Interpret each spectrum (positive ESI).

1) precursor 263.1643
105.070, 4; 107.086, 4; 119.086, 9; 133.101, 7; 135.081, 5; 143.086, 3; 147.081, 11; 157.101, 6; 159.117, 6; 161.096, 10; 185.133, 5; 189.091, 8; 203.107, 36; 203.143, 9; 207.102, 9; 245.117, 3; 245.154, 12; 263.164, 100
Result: The ion is C16H23O3+. RT = 492 s.
Peak assignments: 105.070 C8H9+ loss of C8H14O3 | 107.086 C8H11+ loss of C8H12O3 | 119.086 C9H11+ loss of C7H12O3 | 135.081 C9H11O+ loss of C7H12O2 | 143.086 C11H11+ loss of C5H12O3 | 147.081 C10H11O+ loss of C6H12O2 | 157.101 C12H13+ loss of C4H10O3 | 159.117 C12H15+ loss of C4H8O3 | 161.096 C11H13O+ loss of C5H10O2 | 185.133 C14H17+ loss of C2H6O3 | 189.091 C12H13O2+ loss of C4H10O | 203.107 C13H15O2+ loss of C3H8O | 203.143 C14H19O+ loss of C2H4O2 | 207.102 C12H15O3+ loss of C4H8 | 245.154 C16H21O2+ loss of H2O | 263.164 C16H23O3+ precursor

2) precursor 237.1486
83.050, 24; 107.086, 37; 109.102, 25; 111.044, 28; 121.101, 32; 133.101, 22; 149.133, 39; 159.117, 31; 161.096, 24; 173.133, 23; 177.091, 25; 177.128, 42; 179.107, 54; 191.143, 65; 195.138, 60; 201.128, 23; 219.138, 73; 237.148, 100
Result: Ion C14H21O3+, likely [M+H]+ of C14H20O3; structure open. RT = 496 s.
Peak assignments: 83.050 C5H7O+ loss of C9H14O2 | 107.086 C8H11+ loss of C6H10O3 | 109.102 C8H13+ loss of C6H8O3 | 111.044 C6H7O2+ loss of C8H14O | 121.101 C9H13+ loss of C5H8O3 | 149.133 C11H17+ loss of C3H4O3 | 159.117 C12H15+ loss of C2H6O3 | 161.096 C11H13O+ loss of C3H8O2 | 173.133 C13H17+ loss of CH2O2 + H2O | 177.091 C11H13O2+ loss of C3H8O | 177.128 C12H17O+ loss of C2H4O2 | 179.107 C11H15O2+ loss of C3H6O | 191.143 C13H19O+ loss of CH2O2 | 195.138 C12H19O2+ loss of C2H2O | 201.128 C14H17O+ loss of 2 H2O | 219.138 C14H19O2+ loss of H2O | 237.148 C14H21O3+ precursor

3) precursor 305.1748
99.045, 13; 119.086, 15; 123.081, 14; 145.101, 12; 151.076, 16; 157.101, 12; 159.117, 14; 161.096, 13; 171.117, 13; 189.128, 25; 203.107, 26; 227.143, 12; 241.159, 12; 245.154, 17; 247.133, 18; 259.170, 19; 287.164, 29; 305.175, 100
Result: The ion is C18H25O4+. RT = 497 s.
Peak assignments: 99.045 C5H7O2+ | 119.086 C9H11+ loss of C9H14O4 | 123.081 C8H11O+ loss of C10H14O3 | 151.076 C9H11O2+ loss of C9H14O2 | 157.101 C12H13+ loss of C6H12O4 | 159.117 C12H15+ loss of C6H10O4 | 161.096 C11H13O+ loss of C7H12O3 | 171.117 C13H15+ loss of C5H10O4 | 189.128 C13H17O+ loss of C5H8O3 | 203.107 C13H15O2+ loss of C5H10O2 | 227.143 C16H19O+ loss of C2H6O3 | 241.159 C17H21O+ loss of CH2O2 + H2O | 245.154 C16H21O2+ loss of C2H4O2 | 247.133 C15H19O3+ loss of C3H6O | 259.170 C17H23O2+ loss of CH2O2 | 287.164 C18H23O3+ loss of H2O | 305.175 C18H25O4+ precursor

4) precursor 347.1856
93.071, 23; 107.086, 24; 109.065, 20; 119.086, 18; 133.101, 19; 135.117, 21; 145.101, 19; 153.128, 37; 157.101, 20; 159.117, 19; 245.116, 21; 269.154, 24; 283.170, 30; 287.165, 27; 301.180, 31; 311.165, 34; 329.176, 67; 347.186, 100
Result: The ion is C20H27O5+. RT = 498 s.
Peak assignments: 93.071 C7H9+ | 107.086 C8H11+ | 109.065 C7H9O+ | 119.086 C9H11+ | 135.117 C10H15+ | 153.128 C10H17O+ loss of C10H10O4 | 157.101 C12H13+ loss of C8H14O5 | 159.117 C12H15+ loss of C8H12O5 | 269.154 C18H21O2+ loss of C2H6O3 | 283.170 C19H23O2+ loss of CH2O2 + H2O | 287.165 C18H23O3+ loss of C2H4O2 | 301.180 C19H25O3+ loss of CH2O2 | 311.165 C20H23O3+ loss of 2 H2O | 329.176 C20H25O4+ loss of H2O | 347.186 C20H27O5+ precursor

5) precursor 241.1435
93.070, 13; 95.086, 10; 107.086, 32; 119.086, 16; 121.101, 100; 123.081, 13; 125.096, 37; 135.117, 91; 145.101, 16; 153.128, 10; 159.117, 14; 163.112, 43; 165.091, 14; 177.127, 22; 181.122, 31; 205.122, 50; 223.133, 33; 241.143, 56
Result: Ion C13H21O4+, likely [M+H]+ of C13H20O4; structure open. RT = 498 s.
Peak assignments: 93.070 C7H9+ loss of C6H12O4 | 95.086 C7H11+ loss of C6H10O4 | 107.086 C8H11+ loss of C5H10O4 | 119.086 C9H11+ loss of C4H10O4 | 121.101 C9H13+ loss of C4H8O4 | 123.081 C8H11O+ loss of C5H10O3 | 125.096 C8H13O+ loss of C5H8O3 | 135.117 C10H15+ loss of C3H6O4 | 153.128 C10H17O+ loss of C3H4O3 | 159.117 C12H15+ loss of CH6O4 | 163.112 C11H15O+ loss of C2H6O3 | 165.091 C10H13O2+ loss of C3H8O2 | 177.127 C12H17O+ loss of CH2O2 + H2O | 181.122 C11H17O2+ loss of C2H4O2 | 205.122 C13H17O2+ loss of 2 H2O | 223.133 C13H19O3+ loss of H2O | 241.143 C13H21O4+ precursor

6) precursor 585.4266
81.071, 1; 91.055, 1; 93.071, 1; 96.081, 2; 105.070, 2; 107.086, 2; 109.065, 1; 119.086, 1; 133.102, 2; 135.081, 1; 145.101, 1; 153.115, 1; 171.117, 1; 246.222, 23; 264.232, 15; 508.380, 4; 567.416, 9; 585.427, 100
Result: The ion is C35H57N2O5+. RT = 499 s.
Peak assignments: 81.071 C6H9+ | 91.055 C7H7+ | 93.071 C7H9+ | 96.081 C6H10N+ | 105.070 C8H9+ | 107.086 C8H11+ | 109.065 C7H9O+ | 119.086 C9H11+ | 135.081 C9H11O+ | 171.117 C13H15+ | 246.222 C17H28N+ | 264.232 C17H30NO+ | 508.380 C33H50NO3+ loss of C2H7NO2 | 567.416 C35H55N2O4+ loss of H2O | 585.427 C35H57N2O5+ precursor

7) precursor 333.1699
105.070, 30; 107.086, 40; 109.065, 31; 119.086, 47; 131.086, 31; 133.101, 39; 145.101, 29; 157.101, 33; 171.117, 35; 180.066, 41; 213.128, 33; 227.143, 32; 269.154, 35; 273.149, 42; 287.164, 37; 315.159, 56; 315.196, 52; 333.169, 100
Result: The ion is C19H25O5+. RT = 499 s.
Peak assignments: 105.070 C8H9+ | 107.086 C8H11+ | 109.065 C7H9O+ | 119.086 C9H11+ | 131.086 C10H11+ | 157.101 C12H13+ loss of C7H12O5 | 171.117 C13H15+ loss of C6H10O5 | 213.128 C15H17O+ loss of C4H8O4 | 227.143 C16H19O+ loss of C3H6O4 | 269.154 C18H21O2+ loss of CH2O2 + H2O | 273.149 C17H21O3+ loss of C2H4O2 | 287.164 C18H23O3+ loss of CH2O2 | 315.159 C19H23O4+ loss of H2O | 333.169 C19H25O5+ precursor

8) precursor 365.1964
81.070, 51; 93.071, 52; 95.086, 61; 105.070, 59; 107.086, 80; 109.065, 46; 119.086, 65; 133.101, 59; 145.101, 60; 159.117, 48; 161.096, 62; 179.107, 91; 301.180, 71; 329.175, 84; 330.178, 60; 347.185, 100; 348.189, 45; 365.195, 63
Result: Ion C20H29O6+, likely [M+H]+ of C20H28O6; structure open. RT = 503 s.
Peak assignments: 81.070 C6H9+ | 93.071 C7H9+ | 95.086 C7H11+ | 105.070 C8H9+ | 107.086 C8H11+ | 109.065 C7H9O+ | 119.086 C9H11+ | 159.117 C12H15+ | 161.096 C11H13O+ | 179.107 C11H15O2+ loss of C9H14O4 | 301.180 C19H25O3+ loss of CH2O2 + H2O | 329.175 C20H25O4+ loss of 2 H2O | 347.185 C20H27O5+ loss of H2O | 365.195 C20H29O6+ precursor

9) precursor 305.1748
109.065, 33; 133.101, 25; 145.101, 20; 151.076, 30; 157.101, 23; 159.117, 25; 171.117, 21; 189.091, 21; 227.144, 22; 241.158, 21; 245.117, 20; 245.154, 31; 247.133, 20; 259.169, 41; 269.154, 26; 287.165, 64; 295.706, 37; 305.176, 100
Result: The ion is C18H25O4+. RT = 503 s.
Peak assignments: 109.065 C7H9O+ loss of C11H16O3 | 151.076 C9H11O2+ loss of C9H14O2 | 157.101 C12H13+ loss of C6H12O4 | 159.117 C12H15+ loss of C6H10O4 | 171.117 C13H15+ loss of C5H10O4 | 189.091 C12H13O2+ loss of C6H12O2 | 227.144 C16H19O+ loss of C2H6O3 | 245.117 C15H17O3+ loss of C3H8O | 245.154 C16H21O2+ loss of C2H4O2 | 247.133 C15H19O3+ loss of C3H6O | 259.169 C17H23O2+ loss of CH2O2 | 269.154 C18H21O2+ loss of 2 H2O | 287.165 C18H23O3+ loss of H2O | 305.176 C18H25O4+ precursor

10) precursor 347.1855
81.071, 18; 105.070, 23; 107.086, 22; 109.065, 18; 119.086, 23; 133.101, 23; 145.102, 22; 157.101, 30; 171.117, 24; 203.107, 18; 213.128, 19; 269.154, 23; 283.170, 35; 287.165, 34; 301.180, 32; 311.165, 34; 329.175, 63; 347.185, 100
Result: The ion is C20H27O5+. RT = 504 s.
Peak assignments: 81.071 C6H9+ | 105.070 C8H9+ | 107.086 C8H11+ | 109.065 C7H9O+ | 119.086 C9H11+ | 157.101 C12H13+ loss of C8H14O5 | 171.117 C13H15+ loss of C7H12O5 | 203.107 C13H15O2+ loss of C7H12O3 | 213.128 C15H17O+ loss of C5H10O4 | 269.154 C18H21O2+ loss of C2H6O3 | 283.170 C19H23O2+ loss of CH2O2 + H2O | 287.165 C18H23O3+ loss of C2H4O2 | 301.180 C19H25O3+ loss of CH2O2 | 311.165 C20H23O3+ loss of 2 H2O | 329.175 C20H25O4+ loss of H2O | 347.185 C20H27O5+ precursor

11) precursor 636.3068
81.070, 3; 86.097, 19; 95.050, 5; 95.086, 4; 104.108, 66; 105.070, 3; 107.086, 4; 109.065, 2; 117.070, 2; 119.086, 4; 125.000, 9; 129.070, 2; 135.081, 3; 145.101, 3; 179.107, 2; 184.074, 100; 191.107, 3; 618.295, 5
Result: Best formula C29H51NO10P2 as [M+H]+; not identified further. RT = 505 s.
Peak assignments: 86.097 C5H12N+ | 95.050 C6H7O+ | 95.086 C7H11+ | 104.108 C5H14NO+ | 125.000 C2H6O4P+ | 184.074 C5H15NO4P+ | 618.295 C29H50NO9P2+ loss of H2O

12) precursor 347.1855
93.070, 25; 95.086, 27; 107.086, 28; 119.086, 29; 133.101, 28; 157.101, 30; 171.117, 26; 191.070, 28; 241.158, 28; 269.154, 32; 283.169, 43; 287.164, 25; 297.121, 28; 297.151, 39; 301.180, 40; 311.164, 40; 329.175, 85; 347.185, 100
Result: The ion is C20H27O5+. RT = 510 s.
Peak assignments: 93.070 C7H9+ | 95.086 C7H11+ | 107.086 C8H11+ | 119.086 C9H11+ | 157.101 C12H13+ loss of C8H14O5 | 171.117 C13H15+ loss of C7H12O5 | 191.070 C11H11O3+ loss of C9H16O2 | 269.154 C18H21O2+ loss of C2H6O3 | 283.169 C19H23O2+ loss of CH2O2 + H2O | 287.164 C18H23O3+ loss of C2H4O2 | 301.180 C19H25O3+ loss of CH2O2 | 311.164 C20H23O3+ loss of 2 H2O | 329.175 C20H25O4+ loss of H2O | 347.185 C20H27O5+ precursor

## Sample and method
Source given for the study: environmental samples
Mass spectrometer: Q Exactive
Preparation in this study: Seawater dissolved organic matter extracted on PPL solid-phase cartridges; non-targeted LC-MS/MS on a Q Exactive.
Run details: setting: California Current Ecosystem, summer 2019; material: seawater dissolved organic matter, PPL extract; extract: PPL solid-phase extraction
Data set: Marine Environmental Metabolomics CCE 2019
